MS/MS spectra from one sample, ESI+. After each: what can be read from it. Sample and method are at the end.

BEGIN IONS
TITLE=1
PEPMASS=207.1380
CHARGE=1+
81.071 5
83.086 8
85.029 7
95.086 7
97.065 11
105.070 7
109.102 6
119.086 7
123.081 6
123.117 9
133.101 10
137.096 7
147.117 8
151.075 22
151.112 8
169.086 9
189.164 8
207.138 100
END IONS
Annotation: The ion is C13H19O2+. Confidence 1.00. Eluted at 10.1 min.
Assigned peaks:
- 81.071: C6H9+ loss of C7H10O2
- 83.086: C6H11+ loss of C7H8O2
- 85.029: C4H5O2+ loss of C9H14
- 95.086: C7H11+ loss of C6H8O2
- 97.065: C6H9O+ loss of C7H10O
- 105.070: C8H9+ loss of C5H10O2
- 109.102: C8H13+ loss of C5H6O2
- 119.086: C9H11+ loss of C4H8O2
- 123.081: C8H11O+ loss of C5H8O
- 123.117: C9H15+ loss of C4H4O2
- 137.096: C9H13O+ loss of C4H6O
- 147.117: C11H15+ loss of C2H4O2
- 151.075: C9H11O2+ loss of C4H8
- 151.112: C10H15O+ loss of C3H4O
- 207.138: C13H19O2+ precursor

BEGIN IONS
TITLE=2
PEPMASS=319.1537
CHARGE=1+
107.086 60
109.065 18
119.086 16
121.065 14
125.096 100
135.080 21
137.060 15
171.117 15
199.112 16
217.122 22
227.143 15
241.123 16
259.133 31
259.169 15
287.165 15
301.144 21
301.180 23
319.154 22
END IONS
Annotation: The ion is C18H23O5+. Confidence 0.94. Eluted at 9.8 min.
Assigned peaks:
- 107.086: C8H11+
- 109.065: C7H9O+
- 119.086: C9H11+
- 121.065: C8H9O+ loss of C10H14O4
- 125.096: C8H13O+ loss of C10H10O4
- 135.080: C9H11O+ loss of C9H12O4
- 137.060: C8H9O2+ loss of C10H14O3
- 171.117: C13H15+ loss of C5H8O5
- 199.112: C14H15O+ loss of C4H8O4
- 217.122: C14H17O2+ loss of C4H6O3
- 227.143: C16H19O+ loss of C2H4O4
- 241.123: C16H17O2+ loss of C2H6O3
- 259.133: C16H19O3+ loss of C2H4O2
- 301.144: C18H21O4+ loss of H2O
- 319.154: C18H23O5+ precursor

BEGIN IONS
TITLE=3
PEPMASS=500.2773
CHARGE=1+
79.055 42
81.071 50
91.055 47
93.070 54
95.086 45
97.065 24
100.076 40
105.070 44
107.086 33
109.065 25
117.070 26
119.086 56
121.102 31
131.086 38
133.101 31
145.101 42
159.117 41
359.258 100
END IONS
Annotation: Lipid: LPE 20:5 (C25H42NO7P, [M+H]+). Eluted at 9.8 min.
Assigned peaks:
- 79.055: C6H7+
- 81.071: C6H9+
- 91.055: C7H7+
- 93.070: C7H9+
- 95.086: C7H11+
- 97.065: C6H9O+
- 100.076: C5H10NO+
- 105.070: C8H9+
- 107.086: C8H11+
- 109.065: C7H9O+
- 117.070: C9H9+
- 119.086: C9H11+
- 121.102: C9H13+
- 131.086: C10H11+
- 145.101: C11H13+
- 159.117: C12H15+
- 359.258: C23H35O3+ loss of C2H8NO4P

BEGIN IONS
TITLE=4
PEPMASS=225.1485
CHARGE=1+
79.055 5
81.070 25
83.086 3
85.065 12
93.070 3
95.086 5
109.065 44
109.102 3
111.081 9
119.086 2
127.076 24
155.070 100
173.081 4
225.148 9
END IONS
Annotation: The ion is C13H21O3+. Confidence 1.00. Eluted at 10.0 min.
Assigned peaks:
- 79.055: C6H7+ loss of C7H14O3
- 81.070: C6H9+ loss of C7H12O3
- 85.065: C5H9O+ loss of C8H12O2
- 95.086: C7H11+ loss of C6H10O3
- 109.065: C7H9O+ loss of C6H12O2
- 111.081: C7H11O+ loss of C6H10O2
- 127.076: C7H11O2+ loss of C6H10O
- 155.070: C8H11O3+ loss of C5H10
- 225.148: C13H21O3+ precursor

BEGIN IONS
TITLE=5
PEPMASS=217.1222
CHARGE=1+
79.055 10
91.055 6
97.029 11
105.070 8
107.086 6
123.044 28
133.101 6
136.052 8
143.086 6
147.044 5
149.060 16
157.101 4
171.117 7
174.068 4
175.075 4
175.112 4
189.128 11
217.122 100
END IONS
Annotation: The ion is C14H17O2+. Confidence 1.00. Eluted at 9.6 min.
Assigned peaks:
- 79.055: C6H7+ loss of C8H10O2
- 91.055: C7H7+ loss of C7H10O2
- 97.029: C5H5O2+ loss of C9H12
- 105.070: C8H9+ loss of C6H8O2
- 107.086: C8H11+ loss of C6H6O2
- 123.044: C7H7O2+ loss of C7H10
- 136.052: C8H8O2+•
- 143.086: C11H11+ loss of C3H6O2
- 147.044: C9H7O2+ loss of C5H10
- 149.060: C9H9O2+ loss of C5H8
- 157.101: C12H13+ loss of C2H4O2
- 171.117: C13H15+ loss of CH2O2
- 174.068: C11H10O2+•
- 175.075: C11H11O2+ loss of C3H6
- 175.112: C12H15O+ loss of C2H2O
- 189.128: C13H17O+ loss of CO
- 217.122: C14H17O2+ precursor

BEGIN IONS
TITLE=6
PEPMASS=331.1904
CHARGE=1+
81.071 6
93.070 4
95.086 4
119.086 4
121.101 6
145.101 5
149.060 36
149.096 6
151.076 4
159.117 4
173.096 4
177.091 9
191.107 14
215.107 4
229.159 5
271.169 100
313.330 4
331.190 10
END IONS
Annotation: Likely formula C20H26O4 ([M+H]+, ion C20H27O4+). Confidence 0.81. Eluted at 10.4 min.
Assigned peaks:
- 81.071: C6H9+
- 93.070: C7H9+
- 119.086: C9H11+
- 121.101: C9H13+
- 145.101: C11H13+ loss of C9H14O4
- 149.060: C9H9O2+ loss of C11H18O2
- 149.096: C10H13O+ loss of C10H14O3
- 151.076: C9H11O2+ loss of C11H16O2
- 159.117: C12H15+ loss of C8H12O4
- 173.096: C12H13O+ loss of C8H14O3
- 177.091: C11H13O2+ loss of C9H14O2
- 191.107: C12H15O2+ loss of C8H12O2
- 215.107: C14H15O2+ loss of C6H12O2
- 229.159: C16H21O+ loss of C4H6O3
- 271.169: C18H23O2+ loss of C2H4O2
- 331.190: C20H27O4+ precursor

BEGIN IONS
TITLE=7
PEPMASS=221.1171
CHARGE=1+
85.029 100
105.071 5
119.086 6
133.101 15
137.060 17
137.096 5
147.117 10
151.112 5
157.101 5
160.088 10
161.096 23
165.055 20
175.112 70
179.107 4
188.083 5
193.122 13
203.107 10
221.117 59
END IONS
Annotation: The ion is C13H17O3+. Confidence 1.00. Eluted at 10.3 min.
Assigned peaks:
- 85.029: C4H5O2+ loss of C9H12O
- 105.071: C8H9+ loss of C5H8O3
- 119.086: C9H11+ loss of C4H6O3
- 137.060: C8H9O2+ loss of C5H8O
- 137.096: C9H13O+ loss of C4H4O2
- 147.117: C11H15+ loss of C2H2O3
- 151.112: C10H15O+ loss of C3H2O2
- 157.101: C12H13+ loss of CH2O2 + H2O
- 161.096: C11H13O+ loss of C2H4O2
- 165.055: C9H9O3+ loss of C4H8
- 175.112: C12H15O+ loss of CH2O2
- 179.107: C11H15O2+ loss of C2H2O
- 193.122: C12H17O2+ loss of CO
- 203.107: C13H15O2+ loss of H2O
- 221.117: C13H17O3+ precursor

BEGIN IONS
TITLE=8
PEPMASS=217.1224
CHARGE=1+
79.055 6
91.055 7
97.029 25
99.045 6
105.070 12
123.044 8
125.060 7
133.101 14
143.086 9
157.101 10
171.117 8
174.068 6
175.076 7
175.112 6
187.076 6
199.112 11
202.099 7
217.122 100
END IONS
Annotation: The ion is C14H17O2+. Confidence 1.00. Eluted at 9.8 min.
Assigned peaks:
- 79.055: C6H7+ loss of C8H10O2
- 91.055: C7H7+ loss of C7H10O2
- 97.029: C5H5O2+ loss of C9H12
- 99.045: C5H7O2+ loss of C9H10
- 105.070: C8H9+ loss of C6H8O2
- 123.044: C7H7O2+ loss of C7H10
- 125.060: C7H9O2+ loss of C7H8
- 143.086: C11H11+ loss of C3H6O2
- 157.101: C12H13+ loss of C2H4O2
- 171.117: C13H15+ loss of CH2O2
- 174.068: C11H10O2+•
- 175.076: C11H11O2+ loss of C3H6
- 175.112: C12H15O+ loss of C2H2O
- 187.076: C12H11O2+ loss of C2H6
- 199.112: C14H15O+ loss of H2O
- 202.099: C13H14O2+•
- 217.122: C14H17O2+ precursor

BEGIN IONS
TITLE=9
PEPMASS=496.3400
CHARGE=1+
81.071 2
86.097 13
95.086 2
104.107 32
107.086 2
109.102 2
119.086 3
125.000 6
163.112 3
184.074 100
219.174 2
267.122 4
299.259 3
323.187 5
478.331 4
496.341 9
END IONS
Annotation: LPC 16:0, C24H50NO7P, [M+H]+; lysophosphatidylcholine by its class-specific fragments. The spectrum gives chain length, not branching or attachment site. Eluted at 10.2 min.
Assigned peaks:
- 86.097: C5H12N+
- 104.107: C5H14NO+
- 125.000: C2H6O4P+
- 184.074: C5H15NO4P+
- 478.331: C24H49NO6P+ loss of H2O
- 496.341: C24H51NO7P+ precursor

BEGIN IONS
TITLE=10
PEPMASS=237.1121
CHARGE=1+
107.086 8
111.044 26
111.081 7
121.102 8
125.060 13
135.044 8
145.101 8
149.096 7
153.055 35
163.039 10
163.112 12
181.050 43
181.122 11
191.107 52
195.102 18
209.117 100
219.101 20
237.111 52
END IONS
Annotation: The ion is C13H17O4+. Confidence 0.99. Eluted at 10.2 min.
Assigned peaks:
- 107.086: C8H11+ loss of C5H6O4
- 111.044: C6H7O2+ loss of C7H10O2
- 111.081: C7H11O+ loss of C6H6O3
- 121.102: C9H13+ loss of C4H4O4
- 125.060: C7H9O2+ loss of C6H8O2
- 135.044: C8H7O2+ loss of C5H10O2
- 145.101: C11H13+ loss of C2H4O4
- 149.096: C10H13O+ loss of C3H4O3
- 153.055: C8H9O3+ loss of C5H8O
- 163.039: C9H7O3+ loss of C4H10O
- 163.112: C11H15O+ loss of C2H2O3
- 181.050: C9H9O4+ loss of C4H8
- 181.122: C11H17O2+ loss of C2O2
- 191.107: C12H15O2+ loss of CH2O2
- 195.102: C11H15O3+ loss of C2H2O
- 209.117: C12H17O3+ loss of CO
- 219.101: C13H15O3+ loss of H2O
- 237.111: C13H17O4+ precursor

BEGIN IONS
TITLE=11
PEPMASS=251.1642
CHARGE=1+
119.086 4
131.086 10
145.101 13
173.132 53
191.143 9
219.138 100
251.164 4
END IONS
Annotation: Likely formula C15H22O3 ([M+H]+, ion C15H23O3+). Confidence 0.96. Eluted at 9.6 min.
Assigned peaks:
- 131.086: C10H11+ loss of C5H12O3
- 145.101: C11H13+ loss of C4H10O3
- 173.132: C13H17+ loss of C2H6O3
- 191.143: C13H19O+ loss of C2H4O2
- 219.138: C14H19O2+ loss of CH4O
- 251.164: C15H23O3+ precursor
Structure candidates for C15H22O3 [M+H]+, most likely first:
- C=C1C2CCC(C)(C)C1CCC(=O)C2C(=O)OC, p=0.06
- 3-(2-adamantyl)-2-(methoxymethyl)prop-2-enoic acid, COCC(=CC1C2CC3CC(C2)CC1C3)C(=O)O, p=0.04
- not listed, p=0.90

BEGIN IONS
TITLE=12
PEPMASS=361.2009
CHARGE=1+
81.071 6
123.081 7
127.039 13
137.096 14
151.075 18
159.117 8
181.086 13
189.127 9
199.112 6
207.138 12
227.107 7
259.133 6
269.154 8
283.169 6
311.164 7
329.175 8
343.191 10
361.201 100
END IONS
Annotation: The ion is C21H29O5+. Confidence 1.00. Eluted at 9.6 min.
Assigned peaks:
- 81.071: C6H9+
- 123.081: C8H11O+
- 127.039: C6H7O3+
- 137.096: C9H13O+
- 151.075: C9H11O2+
- 159.117: C12H15+
- 181.086: C10H13O3+ loss of C11H16O2
- 189.127: C13H17O+ loss of C8H12O4
- 199.112: C14H15O+ loss of C7H14O4
- 227.107: C15H15O2+ loss of C6H14O3
- 259.133: C16H19O3+ loss of C5H10O2
- 269.154: C18H21O2+ loss of C3H8O3
- 283.169: C19H23O2+ loss of C2H6O3
- 311.164: C20H23O3+ loss of CH6O2
- 329.175: C20H25O4+ loss of CH4O
- 343.191: C21H27O4+ loss of H2O
- 361.201: C21H29O5+ precursor

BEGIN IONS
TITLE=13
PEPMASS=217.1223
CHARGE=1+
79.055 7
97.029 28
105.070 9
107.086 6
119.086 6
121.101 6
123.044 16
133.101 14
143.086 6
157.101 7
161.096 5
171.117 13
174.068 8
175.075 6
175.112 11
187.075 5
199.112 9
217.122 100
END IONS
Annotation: The ion is C14H17O2+. Confidence 1.00. Eluted at 9.7 min.
Assigned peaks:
- 79.055: C6H7+ loss of C8H10O2
- 97.029: C5H5O2+ loss of C9H12
- 105.070: C8H9+ loss of C6H8O2
- 107.086: C8H11+ loss of C6H6O2
- 119.086: C9H11+ loss of C5H6O2
- 121.101: C9H13+ loss of C5H4O2
- 123.044: C7H7O2+ loss of C7H10
- 143.086: C11H11+ loss of C3H6O2
- 157.101: C12H13+ loss of C2H4O2
- 161.096: C11H13O+ loss of C3H4O
- 171.117: C13H15+ loss of CH2O2
- 174.068: C11H10O2+•
- 175.075: C11H11O2+ loss of C3H6
- 175.112: C12H15O+ loss of C2H2O
- 187.075: C12H11O2+ loss of C2H6
- 199.112: C14H15O+ loss of H2O
- 217.122: C14H17O2+ precursor

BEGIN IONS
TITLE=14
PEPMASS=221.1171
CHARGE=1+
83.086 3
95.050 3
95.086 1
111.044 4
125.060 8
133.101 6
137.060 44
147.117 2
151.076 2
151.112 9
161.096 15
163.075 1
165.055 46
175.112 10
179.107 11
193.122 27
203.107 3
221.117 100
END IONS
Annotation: The ion is C13H17O3+. Confidence 1.00. Eluted at 10.4 min.
Assigned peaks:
- 83.086: C6H11+ loss of C7H6O3
- 95.050: C6H7O+ loss of C7H10O2
- 111.044: C6H7O2+ loss of C7H10O
- 125.060: C7H9O2+ loss of C6H8O
- 137.060: C8H9O2+ loss of C5H8O
- 147.117: C11H15+ loss of C2H2O3
- 151.076: C9H11O2+ loss of C4H6O
- 151.112: C10H15O+ loss of C3H2O2
- 161.096: C11H13O+ loss of C2H4O2
- 165.055: C9H9O3+ loss of C4H8
- 175.112: C12H15O+ loss of CH2O2
- 179.107: C11H15O2+ loss of C2H2O
- 193.122: C12H17O2+ loss of CO
- 203.107: C13H15O2+ loss of H2O
- 221.117: C13H17O3+ precursor

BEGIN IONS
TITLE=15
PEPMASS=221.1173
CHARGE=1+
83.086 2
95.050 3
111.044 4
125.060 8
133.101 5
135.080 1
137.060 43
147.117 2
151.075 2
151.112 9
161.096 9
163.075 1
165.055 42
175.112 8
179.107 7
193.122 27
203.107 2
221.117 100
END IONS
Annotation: The ion is C13H17O3+. Confidence 1.00. Eluted at 10.2 min.
Assigned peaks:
- 95.050: C6H7O+ loss of C7H10O2
- 111.044: C6H7O2+ loss of C7H10O
- 125.060: C7H9O2+ loss of C6H8O
- 137.060: C8H9O2+ loss of C5H8O
- 147.117: C11H15+ loss of C2H2O3
- 151.075: C9H11O2+ loss of C4H6O
- 151.112: C10H15O+ loss of C3H2O2
- 161.096: C11H13O+ loss of C2H4O2
- 165.055: C9H9O3+ loss of C4H8
- 175.112: C12H15O+ loss of CH2O2
- 179.107: C11H15O2+ loss of C2H2O
- 193.122: C12H17O2+ loss of CO
- 203.107: C13H15O2+ loss of H2O
- 221.117: C13H17O3+ precursor

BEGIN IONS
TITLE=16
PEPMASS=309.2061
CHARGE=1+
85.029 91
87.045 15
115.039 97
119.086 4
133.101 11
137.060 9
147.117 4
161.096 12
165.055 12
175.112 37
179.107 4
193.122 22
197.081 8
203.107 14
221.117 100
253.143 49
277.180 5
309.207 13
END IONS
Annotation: Likely formula C18H28O4 ([M+H]+, ion C18H29O4+). Confidence 0.84. Eluted at 10.3 min.
Assigned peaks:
- 85.029: C4H5O2+
- 87.045: C4H7O2+
- 115.039: C5H7O3+ loss of C13H22O
- 119.086: C9H11+ loss of C9H18O4
- 137.060: C8H9O2+ loss of C10H20O2
- 161.096: C11H13O+ loss of C7H16O3
- 165.055: C9H9O3+ loss of C9H20O
- 175.112: C12H15O+ loss of C6H14O3
- 179.107: C11H15O2+ loss of C7H14O2
- 193.122: C12H17O2+ loss of C6H12O2
- 197.081: C10H13O4+ loss of C8H16
- 221.117: C13H17O3+ loss of C5H12O
- 253.143: C14H21O4+ loss of C4H8
- 277.180: C17H25O3+ loss of CH4O
- 309.207: C18H29O4+ precursor

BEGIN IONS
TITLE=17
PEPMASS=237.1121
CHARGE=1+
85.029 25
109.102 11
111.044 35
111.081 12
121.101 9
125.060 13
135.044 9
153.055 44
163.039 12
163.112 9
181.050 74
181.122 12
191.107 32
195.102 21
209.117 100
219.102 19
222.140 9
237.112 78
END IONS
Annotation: The ion is C13H17O4+. Confidence 0.99. Eluted at 10.4 min.
Assigned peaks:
- 85.029: C4H5O2+ loss of C9H12O2
- 109.102: C8H13+ loss of C5H4O4
- 111.044: C6H7O2+ loss of C7H10O2
- 111.081: C7H11O+ loss of C6H6O3
- 121.101: C9H13+ loss of C4H4O4
- 125.060: C7H9O2+ loss of C6H8O2
- 135.044: C8H7O2+ loss of C5H10O2
- 153.055: C8H9O3+ loss of C5H8O
- 163.039: C9H7O3+ loss of C4H10O
- 163.112: C11H15O+ loss of C2H2O3
- 181.050: C9H9O4+ loss of C4H8
- 181.122: C11H17O2+ loss of C2O2
- 191.107: C12H15O2+ loss of CH2O2
- 195.102: C11H15O3+ loss of C2H2O
- 209.117: C12H17O3+ loss of CO
- 219.102: C13H15O3+ loss of H2O
- 237.112: C13H17O4+ precursor

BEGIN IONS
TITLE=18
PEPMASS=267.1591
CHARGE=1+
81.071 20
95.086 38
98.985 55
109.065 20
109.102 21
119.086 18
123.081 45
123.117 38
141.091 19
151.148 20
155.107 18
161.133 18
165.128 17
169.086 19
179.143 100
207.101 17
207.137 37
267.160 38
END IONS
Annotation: The ion is C15H23O4+. Confidence 0.98. Eluted at 10.1 min.
Assigned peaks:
- 81.071: C6H9+ loss of C9H14O4
- 95.086: C7H11+ loss of C8H12O4
- 109.065: C7H9O+ loss of C8H14O3
- 109.102: C8H13+ loss of C7H10O4
- 119.086: C9H11+ loss of C6H12O4
- 123.081: C8H11O+ loss of C7H12O3
- 123.117: C9H15+ loss of C6H8O4
- 141.091: C8H13O2+ loss of C7H10O2
- 151.148: C11H19+ loss of C4H4O4
- 155.107: C9H15O2+ loss of C6H8O2
- 161.133: C12H17+ loss of C3H6O4
- 165.128: C11H17O+ loss of C4H6O3
- 169.086: C9H13O3+ loss of C6H10O
- 179.143: C12H19O+ loss of C3H4O3
- 267.160: C15H23O4+ precursor

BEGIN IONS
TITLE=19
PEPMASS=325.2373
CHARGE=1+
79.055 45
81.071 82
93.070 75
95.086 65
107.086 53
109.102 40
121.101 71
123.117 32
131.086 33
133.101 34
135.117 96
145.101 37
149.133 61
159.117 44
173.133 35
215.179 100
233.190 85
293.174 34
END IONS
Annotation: The ion is C19H33O4+. Confidence 1.00. Eluted at 9.5 min.
Assigned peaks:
- 79.055: C6H7+
- 81.071: C6H9+
- 93.070: C7H9+
- 95.086: C7H11+
- 107.086: C8H11+
- 109.102: C8H13+
- 121.101: C9H13+
- 123.117: C9H15+
- 131.086: C10H11+ loss of C9H22O4
- 135.117: C10H15+ loss of C9H18O4
- 145.101: C11H13+ loss of C8H20O4
- 149.133: C11H17+ loss of C8H16O4
- 159.117: C12H15+ loss of C7H18O4
- 173.133: C13H17+ loss of C6H16O4
- 215.179: C16H23+ loss of C3H10O4
- 233.190: C16H25O+ loss of C3H8O3

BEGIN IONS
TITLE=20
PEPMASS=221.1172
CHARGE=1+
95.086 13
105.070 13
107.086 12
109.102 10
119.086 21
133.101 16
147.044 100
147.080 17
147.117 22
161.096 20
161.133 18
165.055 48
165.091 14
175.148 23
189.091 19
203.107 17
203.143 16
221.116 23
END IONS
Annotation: The ion is C13H17O3+. Confidence 1.00. Eluted at 10.0 min.
Assigned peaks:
- 95.086: C7H11+ loss of C6H6O3
- 105.070: C8H9+ loss of C5H8O3
- 107.086: C8H11+ loss of C5H6O3
- 109.102: C8H13+ loss of C5H4O3
- 119.086: C9H11+ loss of C4H6O3
- 147.044: C9H7O2+ loss of C4H10O
- 147.080: C10H11O+ loss of C3H6O2
- 147.117: C11H15+ loss of C2H2O3
- 161.096: C11H13O+ loss of C2H4O2
- 165.055: C9H9O3+ loss of C4H8
- 165.091: C10H13O2+ loss of C3H4O
- 189.091: C12H13O2+ loss of CH4O
- 203.107: C13H15O2+ loss of H2O
- 221.116: C13H17O3+ precursor

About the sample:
Source given for the study: environmental samples
Instrument: Q Exactive
Preparation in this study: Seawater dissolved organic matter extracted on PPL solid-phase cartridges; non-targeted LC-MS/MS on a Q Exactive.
Extract: PPL solid-phase extraction
Setting: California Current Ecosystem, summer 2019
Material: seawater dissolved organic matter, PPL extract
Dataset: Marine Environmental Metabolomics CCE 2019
